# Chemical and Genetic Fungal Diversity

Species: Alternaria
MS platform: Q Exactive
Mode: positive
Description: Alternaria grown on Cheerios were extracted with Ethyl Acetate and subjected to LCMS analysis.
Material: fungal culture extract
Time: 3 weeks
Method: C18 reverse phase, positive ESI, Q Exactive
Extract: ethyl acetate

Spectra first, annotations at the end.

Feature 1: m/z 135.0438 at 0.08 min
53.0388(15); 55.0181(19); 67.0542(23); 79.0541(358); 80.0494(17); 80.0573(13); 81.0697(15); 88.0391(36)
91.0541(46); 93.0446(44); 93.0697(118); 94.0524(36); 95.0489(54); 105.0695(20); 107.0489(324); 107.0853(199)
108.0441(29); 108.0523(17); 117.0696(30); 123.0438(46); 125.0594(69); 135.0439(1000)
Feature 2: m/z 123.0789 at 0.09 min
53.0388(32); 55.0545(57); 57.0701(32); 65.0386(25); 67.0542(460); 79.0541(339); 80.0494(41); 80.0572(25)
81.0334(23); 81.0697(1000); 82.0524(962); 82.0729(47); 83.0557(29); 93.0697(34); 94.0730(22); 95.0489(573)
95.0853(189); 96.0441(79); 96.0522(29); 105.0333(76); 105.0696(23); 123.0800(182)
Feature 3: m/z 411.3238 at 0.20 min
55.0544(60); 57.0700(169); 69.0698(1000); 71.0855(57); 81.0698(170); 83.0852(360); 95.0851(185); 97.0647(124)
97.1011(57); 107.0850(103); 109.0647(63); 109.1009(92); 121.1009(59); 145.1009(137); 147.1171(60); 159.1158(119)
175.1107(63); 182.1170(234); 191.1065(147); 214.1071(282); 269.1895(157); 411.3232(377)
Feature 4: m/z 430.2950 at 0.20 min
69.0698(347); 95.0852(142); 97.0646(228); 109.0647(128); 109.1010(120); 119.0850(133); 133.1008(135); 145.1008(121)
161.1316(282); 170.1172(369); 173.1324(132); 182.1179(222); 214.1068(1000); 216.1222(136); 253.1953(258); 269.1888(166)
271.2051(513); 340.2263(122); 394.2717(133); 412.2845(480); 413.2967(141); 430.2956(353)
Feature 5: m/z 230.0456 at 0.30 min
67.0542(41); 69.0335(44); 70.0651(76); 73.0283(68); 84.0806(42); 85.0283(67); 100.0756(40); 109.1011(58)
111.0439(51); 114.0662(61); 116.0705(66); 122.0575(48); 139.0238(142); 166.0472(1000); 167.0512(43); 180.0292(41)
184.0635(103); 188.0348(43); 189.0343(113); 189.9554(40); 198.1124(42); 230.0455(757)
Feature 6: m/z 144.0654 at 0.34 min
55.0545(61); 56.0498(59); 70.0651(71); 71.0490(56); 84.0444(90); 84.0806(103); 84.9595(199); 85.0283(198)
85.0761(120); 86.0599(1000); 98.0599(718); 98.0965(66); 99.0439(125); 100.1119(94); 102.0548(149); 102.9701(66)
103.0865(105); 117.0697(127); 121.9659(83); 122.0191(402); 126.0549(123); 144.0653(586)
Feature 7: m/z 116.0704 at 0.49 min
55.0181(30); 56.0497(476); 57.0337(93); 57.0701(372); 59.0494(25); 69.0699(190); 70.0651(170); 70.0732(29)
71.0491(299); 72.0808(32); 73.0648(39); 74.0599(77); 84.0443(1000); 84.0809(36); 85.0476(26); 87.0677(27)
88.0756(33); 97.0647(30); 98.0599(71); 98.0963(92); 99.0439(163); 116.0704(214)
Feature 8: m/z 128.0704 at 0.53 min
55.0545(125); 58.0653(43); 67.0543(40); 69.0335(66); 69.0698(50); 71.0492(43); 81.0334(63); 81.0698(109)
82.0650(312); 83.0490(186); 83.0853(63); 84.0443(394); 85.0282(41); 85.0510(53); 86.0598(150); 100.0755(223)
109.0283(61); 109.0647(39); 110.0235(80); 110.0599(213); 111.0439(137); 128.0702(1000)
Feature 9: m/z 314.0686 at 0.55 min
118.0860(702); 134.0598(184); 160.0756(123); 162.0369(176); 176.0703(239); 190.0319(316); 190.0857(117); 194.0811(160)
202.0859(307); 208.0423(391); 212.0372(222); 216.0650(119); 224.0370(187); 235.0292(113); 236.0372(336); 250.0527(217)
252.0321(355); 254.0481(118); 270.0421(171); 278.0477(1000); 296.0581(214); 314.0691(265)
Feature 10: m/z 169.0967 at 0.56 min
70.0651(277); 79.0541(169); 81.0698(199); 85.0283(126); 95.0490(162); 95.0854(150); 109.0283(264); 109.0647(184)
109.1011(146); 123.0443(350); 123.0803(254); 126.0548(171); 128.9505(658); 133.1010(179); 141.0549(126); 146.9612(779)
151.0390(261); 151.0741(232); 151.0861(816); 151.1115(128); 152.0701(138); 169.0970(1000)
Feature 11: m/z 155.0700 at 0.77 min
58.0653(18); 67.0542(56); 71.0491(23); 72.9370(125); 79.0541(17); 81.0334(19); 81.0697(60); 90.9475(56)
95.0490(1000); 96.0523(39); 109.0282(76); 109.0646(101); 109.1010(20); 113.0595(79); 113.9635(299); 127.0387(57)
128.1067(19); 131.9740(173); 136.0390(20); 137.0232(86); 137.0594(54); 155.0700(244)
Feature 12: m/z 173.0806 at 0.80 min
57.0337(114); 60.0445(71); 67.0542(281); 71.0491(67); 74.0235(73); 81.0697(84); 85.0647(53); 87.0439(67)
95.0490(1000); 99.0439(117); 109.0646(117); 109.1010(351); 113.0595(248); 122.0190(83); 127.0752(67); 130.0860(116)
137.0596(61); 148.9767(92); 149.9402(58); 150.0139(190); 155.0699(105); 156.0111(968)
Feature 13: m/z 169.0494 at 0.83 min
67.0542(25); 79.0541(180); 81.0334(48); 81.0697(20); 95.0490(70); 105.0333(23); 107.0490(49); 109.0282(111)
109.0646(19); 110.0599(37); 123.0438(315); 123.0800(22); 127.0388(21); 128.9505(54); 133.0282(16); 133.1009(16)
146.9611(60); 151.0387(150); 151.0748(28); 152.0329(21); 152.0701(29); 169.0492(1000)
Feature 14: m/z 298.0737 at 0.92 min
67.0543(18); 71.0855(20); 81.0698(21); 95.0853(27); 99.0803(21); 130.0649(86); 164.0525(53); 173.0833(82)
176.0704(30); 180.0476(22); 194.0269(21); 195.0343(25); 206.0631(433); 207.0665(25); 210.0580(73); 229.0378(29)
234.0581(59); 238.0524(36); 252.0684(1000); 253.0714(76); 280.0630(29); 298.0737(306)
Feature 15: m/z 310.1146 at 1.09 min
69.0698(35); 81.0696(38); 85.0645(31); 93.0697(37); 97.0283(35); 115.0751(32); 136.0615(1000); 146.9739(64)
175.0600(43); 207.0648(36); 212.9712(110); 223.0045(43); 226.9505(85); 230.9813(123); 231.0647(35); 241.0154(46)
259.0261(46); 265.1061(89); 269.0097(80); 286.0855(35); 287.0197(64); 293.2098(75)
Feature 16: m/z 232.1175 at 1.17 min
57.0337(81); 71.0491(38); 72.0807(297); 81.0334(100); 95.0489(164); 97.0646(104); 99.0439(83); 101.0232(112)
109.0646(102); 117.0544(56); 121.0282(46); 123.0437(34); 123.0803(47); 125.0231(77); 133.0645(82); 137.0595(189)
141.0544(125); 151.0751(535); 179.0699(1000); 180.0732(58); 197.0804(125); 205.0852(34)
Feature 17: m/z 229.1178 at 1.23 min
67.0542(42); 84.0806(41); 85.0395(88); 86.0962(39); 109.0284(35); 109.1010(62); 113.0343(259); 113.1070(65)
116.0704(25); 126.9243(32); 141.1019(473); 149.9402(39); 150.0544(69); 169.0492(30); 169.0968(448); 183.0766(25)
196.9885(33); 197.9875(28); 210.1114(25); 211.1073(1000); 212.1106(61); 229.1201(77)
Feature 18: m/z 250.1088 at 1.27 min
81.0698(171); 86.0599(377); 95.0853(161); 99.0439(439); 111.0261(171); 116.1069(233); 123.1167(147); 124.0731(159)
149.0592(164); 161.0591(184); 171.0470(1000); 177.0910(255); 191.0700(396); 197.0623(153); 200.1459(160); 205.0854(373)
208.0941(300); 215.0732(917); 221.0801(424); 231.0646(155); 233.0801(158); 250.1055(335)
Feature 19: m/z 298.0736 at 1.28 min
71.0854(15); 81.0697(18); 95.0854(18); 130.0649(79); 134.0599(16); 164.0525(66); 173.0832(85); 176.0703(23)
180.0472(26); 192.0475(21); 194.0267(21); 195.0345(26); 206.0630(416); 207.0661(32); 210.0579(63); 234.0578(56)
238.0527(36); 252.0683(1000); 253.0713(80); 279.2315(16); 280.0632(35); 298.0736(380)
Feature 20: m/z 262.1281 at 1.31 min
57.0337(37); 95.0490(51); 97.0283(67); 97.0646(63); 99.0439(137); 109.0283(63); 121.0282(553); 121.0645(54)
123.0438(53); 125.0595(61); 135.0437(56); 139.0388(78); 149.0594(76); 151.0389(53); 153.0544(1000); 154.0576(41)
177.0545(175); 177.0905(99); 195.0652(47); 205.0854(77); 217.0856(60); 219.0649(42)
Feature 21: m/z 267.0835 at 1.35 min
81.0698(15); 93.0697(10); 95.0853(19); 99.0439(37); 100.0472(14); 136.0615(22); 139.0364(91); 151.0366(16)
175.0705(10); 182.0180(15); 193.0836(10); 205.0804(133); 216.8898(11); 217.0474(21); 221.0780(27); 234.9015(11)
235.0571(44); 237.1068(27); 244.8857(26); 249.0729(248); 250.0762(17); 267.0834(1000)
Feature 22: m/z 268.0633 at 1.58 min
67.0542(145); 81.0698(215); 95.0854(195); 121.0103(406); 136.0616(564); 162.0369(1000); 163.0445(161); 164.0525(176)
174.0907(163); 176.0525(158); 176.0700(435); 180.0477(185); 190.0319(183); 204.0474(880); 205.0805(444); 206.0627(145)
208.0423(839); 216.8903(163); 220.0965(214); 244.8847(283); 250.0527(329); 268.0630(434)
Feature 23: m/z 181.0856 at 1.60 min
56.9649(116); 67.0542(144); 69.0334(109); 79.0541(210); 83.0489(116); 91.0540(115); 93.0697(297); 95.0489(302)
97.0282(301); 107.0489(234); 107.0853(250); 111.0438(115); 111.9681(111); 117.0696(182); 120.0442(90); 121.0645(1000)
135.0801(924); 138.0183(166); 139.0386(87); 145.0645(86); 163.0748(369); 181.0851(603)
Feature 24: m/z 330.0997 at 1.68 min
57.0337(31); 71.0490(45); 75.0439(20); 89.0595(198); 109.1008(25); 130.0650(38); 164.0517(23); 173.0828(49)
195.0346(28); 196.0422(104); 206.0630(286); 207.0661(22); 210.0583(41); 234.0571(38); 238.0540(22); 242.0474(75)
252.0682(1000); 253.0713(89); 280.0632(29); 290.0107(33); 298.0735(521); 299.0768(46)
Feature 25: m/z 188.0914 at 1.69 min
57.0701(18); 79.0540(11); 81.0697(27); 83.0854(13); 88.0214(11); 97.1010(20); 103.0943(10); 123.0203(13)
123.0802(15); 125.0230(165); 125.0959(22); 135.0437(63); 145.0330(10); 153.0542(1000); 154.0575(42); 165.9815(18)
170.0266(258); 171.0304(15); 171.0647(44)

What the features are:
1 (135.0438): Ion formula C8H7O2+; adduct and structure open. (p = 1.00).
Annotated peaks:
135.0439 C8H7O2+ precursor
107.0489 C7H7O+ (CO lost)
91.0541 C7H7+ (CO2 lost)
79.0541 C6H7+ (C2O2 lost)
55.0181 C3H3O+ (C5H4O lost)
53.0388 C4H5+ (C4H2O2 lost)
2 (123.0789): Ion formula C8H11O+; adduct and structure open.
Annotated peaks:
123.0800 C8H11O+ precursor
95.0853 C7H11+ (CO lost)
95.0489 C6H7O+ (C2H4 lost)
81.0697 C6H9+ (C2H2O lost)
79.0541 C6H7+ (C2H4O lost)
67.0542 C5H7+ (C3H4O lost)
55.0545 C4H7+ (C4H4O lost)
3 (411.3238): Ion formula C28H43O2+; adduct and structure open. Class: Steroids and steroid derivatives.
Annotated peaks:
411.3232 C28H43O2+ precursor
269.1895 C19H25O+
191.1065 C12H15O2+
175.1107 C12H15O+
159.1158 C12H15+
147.1171 C11H15+
145.1009 C11H13+
121.1009 C9H13+
109.1009 C8H13+
109.0647 C7H9O+
107.0850 C8H11+
97.1011 C7H13+
97.0647 C6H9O+
95.0851 C7H11+
83.0852 C6H11+
81.0698 C6H9+
71.0855 C5H11+
69.0698 C5H9+
57.0700 C4H9+
55.0544 C4H7+
4 (430.2950): Ion formula C26H40NO4+; adduct and structure open.
Annotated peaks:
430.2956 C26H40NO4+ precursor
412.2845 C26H38NO3+ (H2O lost)
394.2717 C26H36NO2+ (2 H2O lost)
340.2263 C22H30NO2+ (C4H10O2 lost)
271.2051 C19H27O+
269.1888 C19H25O+
253.1953 C19H25+
216.1222 C10H18NO4+
214.1068 C10H16NO4+
182.1179 C10H16NO2+
173.1324 C13H17+
170.1172 C9H16NO2+
161.1316 C12H17+
145.1008 C11H13+
133.1008 C10H13+
119.0850 C9H11+
109.1010 C8H13+
109.0647 C7H9O+
97.0646 C6H9O+
95.0852 C7H11+
69.0698 C5H9+
5 (230.0456): C7H13NNaO4S+; most likely C7H13NO4S as [M+Na]+. No structure assigned. Class: Carboxylic acids and derivatives.
Possible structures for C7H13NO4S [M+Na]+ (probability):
N-Acetylmethionine sulfoxide, CC(=O)NC(CCS(C)=O)C(=O)O, p=29%
other, p=71%
Annotated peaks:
230.0455 C7H13NNaO4S+ precursor
188.0348 C5H11NNaO3S+ (C2H2O lost)
166.0472 C6H9NNaO3+ (CH4OS lost)
122.0575 C5H9NNaO+
116.0705 C5H10NO2+
111.0439 C6H7O2+
100.0756 C5H10NO+
85.0283 C4H5O2+
84.0806 C5H10N+
73.0283 C3H5O2+
70.0651 C4H8N+
69.0335 C4H5O+
67.0542 C5H7+
6 (144.0654): Ion formula C6H10NO3+; adduct and structure open. May be an in-source fragment. (p = 0.99).
Annotated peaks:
144.0653 C6H10NO3+ precursor
126.0549 C6H8NO2+ (H2O lost)
102.0548 C4H8NO2+ (C2H2O lost)
99.0439 C5H7O2+ (CH3NO lost)
98.0599 C5H8NO+ (CH2O2 lost)
86.0599 C4H8NO+ (C2H2O2 lost)
85.0283 C4H5O2+ (C2H5NO lost)
84.0444 C4H6NO+ (C2H4O2 lost)
71.0490 C4H7O+ (C2H3NO2 lost)
70.0651 C4H8N+ (C2H2O3 lost)
56.0498 C3H6N+ (C3H4O3 lost)
55.0545 C4H7+ (C2H3NO3 lost)
7 (116.0704): Ion formula C5H10NO2+; adduct and structure open.
Annotated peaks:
116.0704 C5H10NO2+ precursor
99.0439 C5H7O2+ (NH3 lost)
98.0599 C5H8NO+ (H2O lost)
84.0443 C4H6NO+ (CH4O lost)
74.0599 C3H8NO+ (C2H2O lost)
71.0491 C4H7O+ (CH3NO lost)
70.0651 C4H8N+ (CH2O2 lost)
57.0701 C4H9+ (CHNO2 lost)
57.0337 C3H5O+ (C2H5NO lost)
56.0497 C3H6N+ (C2H4O2 lost)
8 (128.0704): Ion formula C6H10NO2+; adduct and structure open.
Annotated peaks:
128.0702 C6H10NO2+ precursor
111.0439 C6H7O2+ (NH3 lost)
110.0599 C6H8NO+ (H2O lost)
100.0755 C5H10NO+ (CO lost)
86.0598 C4H8NO+ (C2H2O lost)
85.0282 C4H5O2+ (C2H5N lost)
84.0443 C4H6NO+ (C2H4O lost)
83.0490 C5H7O+ (CH3NO lost)
82.0650 C5H8N+ (CH2O2 lost)
81.0334 C5H5O+ (CH5NO lost)
71.0492 C4H7O+ (C2H3NO lost)
69.0698 C5H9+ (CHNO2 lost)
69.0335 C4H5O+ (C2H5NO lost)
67.0543 C5H7+ (CH3NO2 lost)
58.0653 C3H8N+ (C3H2O2 lost)
55.0545 C4H7+ (C2H3NO2 lost)
9 (314.0686): C13H16NO6S+; most likely C13H15NO6S as [M+H]+. No structure assigned. (p = 0.84).
Annotated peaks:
314.0691 C13H16NO6S+ precursor
296.0581 C13H14NO5S+ (H2O lost)
278.0477 C13H12NO4S+ (2 H2O lost)
270.0421 C11H12NO5S+ (C2H4O lost)
254.0481 C11H12NO4S+ (C2H4O2 lost)
252.0321 C11H10NO4S+ (C2H6O2 lost)
250.0527 C12H12NO3S+ (CH2O2 + H2O lost)
236.0372 C11H10NO3S+ (C2H6O3 lost)
235.0292 C11H9NO3S+•
224.0370 C10H10NO3S+ (C3H6O3 lost)
216.0650 C12H10NO3+ (CH6O3S lost)
212.0372 C9H10NO3S+
208.0423 C10H10NO2S+
202.0859 C12H12NO2+
194.0811 C10H12NO3+
190.0857 C11H12NO2+
190.0319 C10H8NOS+
176.0703 C10H10NO2+
162.0369 C9H8NS+
160.0756 C10H10NO+
134.0598 C8H8NO+
118.0860 C5H12NO2+
10 (169.0967): Ion formula C8H13N2O2+; adduct and structure open.
Annotated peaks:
169.0970 C8H13N2O2+ precursor
152.0701 C8H10NO2+ (NH3 lost)
151.0861 C8H11N2O+ (H2O lost)
126.0548 C6H8NO2+ (C2H5N lost)
123.0443 C7H7O2+ (CH6N2 lost)
109.0647 C7H9O+ (CH4N2O lost)
109.0283 C6H5O2+ (C2H8N2 lost)
95.0854 C7H11+ (CH2N2O2 lost)
95.0490 C6H7O+ (C2H6N2O lost)
85.0283 C4H5O2+ (C4H8N2 lost)
81.0698 C6H9+ (C2H4N2O2 lost)
79.0541 C6H7+ (C2H6N2O2 lost)
70.0651 C4H8N+ (C4H5NO2 lost)
11 (155.0700): Ion formula C8H11O3+; adduct and structure open. (p = 0.99).
Annotated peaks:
155.0700 C8H11O3+ precursor
137.0594 C8H9O2+ (H2O lost)
127.0387 C6H7O3+ (C2H4 lost)
113.0595 C6H9O2+ (C2H2O lost)
109.0646 C7H9O+ (CH2O2 lost)
109.0282 C6H5O2+ (C2H6O lost)
95.0490 C6H7O+ (C2H4O2 lost)
81.0697 C6H9+ (C2H2O3 lost)
67.0542 C5H7+ (C3H4O3 lost)
12 (173.0806): Ion formula C8H13O4+; adduct and structure open. (p = 1.00).
Annotated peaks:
155.0699 C8H11O3+ (H2O lost)
137.0596 C8H9O2+ (2 H2O lost)
127.0752 C7H11O2+ (CH2O2 lost)
113.0595 C6H9O2+ (C2H4O2 lost)
109.0646 C7H9O+ (CH2O2 + H2O lost)
99.0439 C5H7O2+ (C3H6O2 lost)
95.0490 C6H7O+ (C2H6O3 lost)
87.0439 C4H7O2+ (C4H6O2 lost)
85.0647 C5H9O+ (C3H4O3 lost)
81.0697 C6H9+ (C2H4O4 lost)
71.0491 C4H7O+
67.0542 C5H7+
57.0337 C3H5O+
13 (169.0494): Ion formula C8H9O4+; adduct and structure open. (p = 1.00).
Annotated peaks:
169.0492 C8H9O4+ precursor
151.0387 C8H7O3+ (H2O lost)
133.0282 C8H5O2+ (2 H2O lost)
127.0388 C6H7O3+ (C2H2O lost)
123.0438 C7H7O2+ (CH2O2 lost)
109.0282 C6H5O2+ (C2H4O2 lost)
107.0490 C7H7O+ (CH2O3 lost)
105.0333 C7H5O+ (CH2O2 + H2O lost)
95.0490 C6H7O+ (C2H2O3 lost)
81.0697 C6H9+ (C2O4 lost)
81.0334 C5H5O+ (C3H4O3 lost)
79.0541 C6H7+ (C2H2O4 lost)
67.0542 C5H7+
14 (298.0737): C13H16NO5S+; most likely C13H15NO5S as [M+H]+. No structure assigned.
Annotated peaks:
298.0737 C13H16NO5S+ precursor
252.0684 C12H14NO3S+ (CH2O2 lost)
234.0581 C12H12NO2S+ (CH2O2 + H2O lost)
210.0580 C10H12NO2S+ (C3H4O3 lost)
206.0631 C11H12NOS+ (C2H4O4 lost)
164.0525 C9H10NS+
130.0649 C9H8N+
15 (310.1146): C12H16N5O5+; most likely C12H15N5O5 as [M+H]+. No structure assigned. Class: Purine nucleosides.
Possible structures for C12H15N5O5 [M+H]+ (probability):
CC(=O)OCC1OC(n2cnc3c(N)ncnc32)C(O)C1O, p=36%
CC(=O)OC1C(O)C(CO)OC1n1cnc2c(N)ncnc21, p=12%
CC(=O)OC1C(CO)OC(n2cnc3c(N)ncnc32)C1O, p=4%
other, p=48%
Annotated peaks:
175.0600 C7H11O5+
136.0615 C5H6N5+
16 (232.1175): Ion formula C10H18NO5+; adduct and structure open.
Annotated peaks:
197.0804 C10H13O4+ (H2O + NH3 lost)
179.0699 C10H11O3+ (2 H2O + NH3 lost)
151.0751 C9H11O2+ (CH7NO3 lost)
141.0544 C7H9O3+ (C3H9NO2 lost)
137.0595 C8H9O2+ (C2H9NO3 lost)
133.0645 C9H9O+ (CH9NO4 lost)
125.0231 C6H5O3+
123.0803 C8H11O+
121.0282 C7H5O2+
117.0544 C5H9O3+
109.0646 C7H9O+
101.0232 C4H5O3+
99.0439 C5H7O2+
97.0646 C6H9O+
95.0489 C6H7O+
81.0334 C5H5O+
57.0337 C3H5O+
17 (229.1178): C10H17N2O4+; most likely C10H16N2O4 as [M+H]+. No structure assigned. Class: Carboxylic acids and derivatives. (p = 0.97).
Possible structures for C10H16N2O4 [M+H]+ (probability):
CC(C)CC1NC(=O)C(CC(=O)O)NC1=O, p=23%
other, p=77%
Annotated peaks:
229.1201 C10H17N2O4+ precursor
211.1073 C10H15N2O3+ (H2O lost)
169.0968 C8H13N2O2+ (C2H4O2 lost)
150.0544 C8H8NO2+ (C2H9NO2 lost)
141.1019 C7H13N2O+ (C3H4O3 lost)
113.1070 C6H13N2+
113.0343 C4H5N2O2+
109.1010 C8H13+
85.0395 C3H5N2O+
84.0806 C5H10N+
67.0542 C5H7+
18 (250.1088): Ion formula C10H20NO4S+; adduct and structure open.
Annotated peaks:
215.0732 C10H15O3S+ (H2O + NH3 lost)
197.0623 C10H13O2S+ (2 H2O + NH3 lost)
171.0470 C8H11O2S+ (C2H9NO2 lost)
149.0592 C9H9O2+
123.1167 C9H15+
111.0261 C6H7S+
99.0439 C5H7O2+
95.0853 C7H11+
81.0698 C6H9+
19 (298.0736): C13H16NO5S+; most likely C13H15NO5S as [M+H]+. No structure assigned. (p = 0.91).
Annotated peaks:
298.0736 C13H16NO5S+ precursor
252.0683 C12H14NO3S+ (CH2O2 lost)
234.0578 C12H12NO2S+ (CH2O2 + H2O lost)
210.0579 C10H12NO2S+ (C3H4O3 lost)
206.0630 C11H12NOS+ (C2H4O4 lost)
164.0525 C9H10NS+
130.0649 C9H8N+
20 (262.1281): C11H20NO6+; most likely C11H16O6 as [M+NH4]+. No structure assigned.
Annotated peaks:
195.0652 C10H11O4+ (CH9NO2 lost)
177.0545 C10H9O3+ (CH11NO3 lost)
153.0544 C8H9O3+
151.0389 C8H7O3+
149.0594 C9H9O2+
139.0388 C7H7O3+
135.0437 C8H7O2+
125.0595 C7H9O2+
123.0438 C7H7O2+
121.0645 C8H9O+
121.0282 C7H5O2+
109.0283 C6H5O2+
99.0439 C5H7O2+
97.0646 C6H9O+
97.0283 C5H5O2+
95.0490 C6H7O+
21 (267.0835): C11H16NaO6+; most likely C11H16O6 as [M+Na]+. No structure assigned.
Annotated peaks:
267.0834 C11H16NaO6+ precursor
249.0729 C11H14NaO5+ (H2O lost)
235.0571 C10H12NaO5+ (CH4O lost)
221.0780 C10H14NaO4+ (CH2O2 lost)
151.0366 C6H8NaO3+
139.0364 C5H8NaO3+
99.0439 C5H7O2+
95.0853 C7H11+
93.0697 C7H9+
81.0698 C6H9+
22 (268.0633): Level 4: C12H13NO4S | [M+H]+.
Annotated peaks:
268.0630 C12H14NO4S+ precursor
250.0527 C12H12NO3S+ (H2O lost)
220.0965 C12H14NO3+ (OS lost)
208.0423 C10H10NO2S+ (C2H4O2 lost)
206.0627 C11H12NOS+ (CH2O3 lost)
204.0474 C11H10NOS+ (CH2O2 + H2O lost)
190.0319 C10H8NOS+ (C2H6O3 lost)
180.0477 C9H10NOS+ (C3H4O3 lost)
176.0700 C10H10NO2+ (C2H4O2S lost)
176.0525 C10H10NS+ (C2H4O4 lost)
174.0907 C11H12NO+ (CH2O3S lost)
164.0525 C9H10NS+
163.0445 C9H9NS+•
162.0369 C9H8NS+
121.0103 C7H5S+
95.0854 C7H11+
81.0698 C6H9+
67.0542 C5H7+
23 (181.0856): Ion formula C10H13O3+; adduct and structure open.
Annotated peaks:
181.0851 C10H13O3+ precursor
163.0748 C10H11O2+ (H2O lost)
145.0645 C10H9O+ (2 H2O lost)
139.0386 C7H7O3+ (C3H6 lost)
135.0801 C9H11O+ (CH2O2 lost)
121.0645 C8H9O+ (C2H4O2 lost)
117.0696 C9H9+ (CH2O2 + H2O lost)
111.0438 C6H7O2+ (C4H6O lost)
107.0853 C8H11+ (C2H2O3 lost)
107.0489 C7H7O+ (C3H6O2 lost)
97.0282 C5H5O2+ (C5H8O lost)
95.0489 C6H7O+ (C4H6O2 lost)
93.0697 C7H9+ (C3H4O3 lost)
91.0540 C7H7+ (C3H6O3 lost)
83.0489 C5H7O+ (C5H6O2 lost)
79.0541 C6H7+
69.0334 C4H5O+
67.0542 C5H7+
24 (330.0997): C14H20NO6S+; most likely C14H19NO6S as [M+H]+. No structure assigned. (p = 0.97).
Annotated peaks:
298.0735 C13H16NO5S+ (CH4O lost)
252.0682 C12H14NO3S+ (C2H6O3 lost)
242.0474 C10H12NO4S+ (C4H8O2 lost)
210.0583 C10H12NO2S+
206.0630 C11H12NOS+
196.0422 C9H10NO2S+
89.0595 C4H9O2+
71.0490 C4H7O+
25 (188.0914): C8H14NO4+; most likely C8H10O4 as [M+NH4]+. No structure assigned. Class: Furans. (p = 0.99).
Annotated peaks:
171.0647 C8H11O4+ (NH3 lost)
153.0542 C8H9O3+ (H2O + NH3 lost)
135.0437 C8H7O2+ (2 H2O + NH3 lost)
125.0230 C6H5O3+ (C2H9NO lost)
